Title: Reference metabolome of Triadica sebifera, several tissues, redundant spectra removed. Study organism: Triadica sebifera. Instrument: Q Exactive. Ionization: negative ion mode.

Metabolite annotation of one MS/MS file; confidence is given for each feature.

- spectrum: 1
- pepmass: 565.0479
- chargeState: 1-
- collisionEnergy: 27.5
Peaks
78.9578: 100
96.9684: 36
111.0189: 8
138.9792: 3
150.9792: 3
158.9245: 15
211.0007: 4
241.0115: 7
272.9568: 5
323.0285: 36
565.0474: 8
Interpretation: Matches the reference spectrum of Uridine diphosphate glucose. Formula C15H24N2O17P2, ion [M-H]-, structure O=c1ccn(C2OC(COP(=O)(O)OP(=O)(O)OC3OC(CO)C(O)C(O)C3O)C(O)C2O)c(=O)[nH]1. Isomers are not excluded.
Peaks:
- 241.0115 C6H10O8P-
- 272.9568 C5H7O9P2-
- 323.0285 C9H12N2O9P-
- 565.0474 C15H23N2O17P2- precursor

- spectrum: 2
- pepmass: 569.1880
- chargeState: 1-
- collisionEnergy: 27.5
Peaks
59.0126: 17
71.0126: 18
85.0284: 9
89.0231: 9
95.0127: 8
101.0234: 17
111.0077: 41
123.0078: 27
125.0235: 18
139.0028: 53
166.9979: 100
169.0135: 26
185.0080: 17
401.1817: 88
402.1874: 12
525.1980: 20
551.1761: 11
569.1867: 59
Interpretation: The ion is C26H33O14-.
Peaks:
- 169.0135 C7H5O5-
- 401.1817 C19H29O9-
- 525.1980 C25H33O12- loss of CO2
- 551.1761 C26H31O13- loss of H2O
- 569.1867 C26H33O14- precursor

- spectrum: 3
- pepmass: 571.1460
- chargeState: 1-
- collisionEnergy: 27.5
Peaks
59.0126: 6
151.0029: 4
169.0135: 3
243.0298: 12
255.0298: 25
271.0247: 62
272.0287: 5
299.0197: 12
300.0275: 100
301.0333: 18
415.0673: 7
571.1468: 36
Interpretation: C28H27O13-; most likely C28H28O13 as [M-H]-. No structure assigned. Class: Flavonoids.
Peaks:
- 243.0298 C13H7O5-
- 300.0275 C15H8O7-•
- 415.0673 C20H15O10-
- 571.1468 C28H27O13- precursor

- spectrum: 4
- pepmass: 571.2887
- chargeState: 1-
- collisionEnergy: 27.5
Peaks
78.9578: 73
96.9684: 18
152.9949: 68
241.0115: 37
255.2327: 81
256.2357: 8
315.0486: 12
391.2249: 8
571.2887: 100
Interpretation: Level 3: LPI 16:0 | C25H49O12P | [M-H]-. Branching and the place of the chain on the backbone are not determined.
Peaks:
- 241.0115 C6H10O8P-
- 255.2327 C16H31O2-
- 315.0486 C9H16O10P-
- 391.2249 C19H36O6P-
- 571.2887 C25H48O12P- precursor

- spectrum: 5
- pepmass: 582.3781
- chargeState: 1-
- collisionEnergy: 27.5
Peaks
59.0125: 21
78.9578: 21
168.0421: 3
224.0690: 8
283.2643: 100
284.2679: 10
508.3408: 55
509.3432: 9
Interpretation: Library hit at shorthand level: LPC 18:0 | C26H54NO7P | [M+CH3COO]-. The spectrum gives chain length, not branching or attachment site.
Peaks:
- 224.0690 C7H15NO5P-
- 283.2643 C18H35O2-
- 508.3408 C25H51NO7P- loss of C3H6O2
